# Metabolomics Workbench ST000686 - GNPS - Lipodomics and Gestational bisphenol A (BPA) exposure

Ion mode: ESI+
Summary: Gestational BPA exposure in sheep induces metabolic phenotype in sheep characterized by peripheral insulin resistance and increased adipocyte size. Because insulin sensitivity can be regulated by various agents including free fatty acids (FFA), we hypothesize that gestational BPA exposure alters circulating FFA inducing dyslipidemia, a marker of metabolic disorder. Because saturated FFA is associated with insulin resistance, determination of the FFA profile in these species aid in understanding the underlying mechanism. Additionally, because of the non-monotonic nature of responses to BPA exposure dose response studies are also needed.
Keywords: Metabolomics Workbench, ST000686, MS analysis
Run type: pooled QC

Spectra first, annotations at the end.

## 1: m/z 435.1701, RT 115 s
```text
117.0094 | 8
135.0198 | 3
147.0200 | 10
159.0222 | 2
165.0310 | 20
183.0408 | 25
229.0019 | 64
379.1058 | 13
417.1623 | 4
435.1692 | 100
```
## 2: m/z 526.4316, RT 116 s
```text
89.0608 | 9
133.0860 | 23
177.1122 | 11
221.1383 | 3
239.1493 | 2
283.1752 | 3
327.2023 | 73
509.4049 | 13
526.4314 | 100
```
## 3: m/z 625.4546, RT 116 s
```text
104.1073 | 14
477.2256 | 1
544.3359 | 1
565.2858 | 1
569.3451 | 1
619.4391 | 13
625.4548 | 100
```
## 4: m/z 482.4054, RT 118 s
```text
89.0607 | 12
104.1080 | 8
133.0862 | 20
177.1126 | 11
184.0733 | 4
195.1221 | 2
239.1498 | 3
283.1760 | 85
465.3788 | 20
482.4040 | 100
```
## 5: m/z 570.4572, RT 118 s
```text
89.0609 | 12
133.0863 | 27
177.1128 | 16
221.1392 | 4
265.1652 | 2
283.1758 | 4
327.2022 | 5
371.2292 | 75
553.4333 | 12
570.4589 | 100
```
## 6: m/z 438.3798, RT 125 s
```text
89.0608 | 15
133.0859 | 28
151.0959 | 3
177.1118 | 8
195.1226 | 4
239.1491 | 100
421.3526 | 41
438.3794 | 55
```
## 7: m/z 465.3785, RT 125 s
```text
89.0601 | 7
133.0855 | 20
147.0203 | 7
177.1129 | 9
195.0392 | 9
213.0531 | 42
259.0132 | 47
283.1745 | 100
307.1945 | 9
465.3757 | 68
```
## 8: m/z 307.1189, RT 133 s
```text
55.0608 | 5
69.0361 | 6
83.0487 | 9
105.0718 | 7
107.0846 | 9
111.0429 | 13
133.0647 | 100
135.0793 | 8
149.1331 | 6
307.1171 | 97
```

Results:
1 (435.1701): C19H33O7P2+; most likely C19H32O7P2 as [M+H]+. No structure assigned. Class: Benzene and substituted derivatives.
Candidates for C19H32O7P2 [M+H]+, with the chance of each: CC(C)(C)c1ccc(OP2OCC(CO)(COP(O)O)CO2)c(C(C)(C)C)c1 (in silico) (20%); none of these (80%)
Peaks: 135.0198: C4H8O3P+; 147.0200: C5H8O3P+; 165.0310: C5H10O4P+; 229.0019: C5H11O6P2+; 379.1058: C15H25O7P2+ (loss of C4H8); 417.1623: C19H31O6P2+ (loss of H2O); 435.1692: C19H33O7P2+ precursor
2 (526.4316): C27H60NO8+; most likely C27H56O8 as [M+NH4]+. No structure assigned. Class: Organooxygen compounds.
Peaks: 283.1752: C12H27O7+; 327.2023: C14H31O8+; 509.4049: C27H57O8+ (loss of NH3); 526.4314: C27H60NO8+ precursor
3 (625.4546): Not annotated.
4 (482.4054): C25H56NO7+; most likely C25H52O7 as [M+NH4]+. No structure assigned.
Candidates for C25H52O7 [M+NH4]+, with the chance of each: CCCCCCCCCCCCCOCCOCCOCCOCCOCCOCCO (22%); CCCCCCCCCCCC(C)OCCOCCOCCOCCOCCOCCO (in silico) (10%); none of these (68%)
Peaks: 283.1760: C12H27O7+; 465.3788: C25H53O7+ (loss of NH3); 482.4040: C25H56NO7+ precursor
5 (570.4572): C29H64NO9+; most likely C29H60O9 as [M+NH4]+. No structure assigned. Class: Organooxygen compounds.
Candidates for C29H60O9 [M+NH4]+, with the chance of each: CCCCCCCCCCCC(C)OCCOCCOCCOCCOCCOCCOCCOCCO (23%); CCCCCCCCCCCCCOCCOCCOCCOCCOCCOCCOCCOCCO (6%); CCCCCCC(CCCCCC)OCCOCCOCCOCCOCCOCCOCCOCCO (in silico) (3%); none of these (68%)
Peaks: 89.0609: C4H9O2+; 133.0863: C6H13O3+; 177.1128: C8H17O4+; 221.1392: C10H21O5+; 283.1758: C12H27O7+; 327.2022: C14H31O8+; 371.2292: C16H35O9+; 553.4333: C29H61O9+ (loss of NH3); 570.4589: C29H64NO9+ precursor
6 (438.3798): C23H52NO6+; most likely C23H48O6 as [M+NH4]+. No structure assigned. Class: Organooxygen compounds.
Candidates for C23H48O6 [M+NH4]+, with the chance of each: 2-[2-[2-[2-(2-tridecoxyethoxy)ethoxy]ethoxy]ethoxy]ethanol, CCCCCCCCCCCCCOCCOCCOCCOCCOCCO (20%); CCCCCCCCCCCC(C)OCCOCCOCCOCCOCCO (in silico) (8%); CC(C)CC(C)CCCC(C)CCOCCOCCOCCOCCOCCO (3%); none of these (69%)
Peaks: 195.1226: C8H19O5+; 239.1491: C10H23O6+; 421.3526: C23H49O6+ (loss of NH3); 438.3794: C23H52NO6+ precursor
7 (465.3785): The ion is C25H53O7+. This ion alone may not settle the call.
Peaks: 283.1745: C12H27O7+; 465.3757: C25H53O7+ precursor
8 (307.1189): The ion is C16H19O6+.
Peaks: 83.0487: C5H7O+; 107.0846: C8H11+; 111.0429: C6H7O2+; 133.0647: C9H9O+; 135.0793: C9H11O+; 307.1171: C16H19O6+ precursor
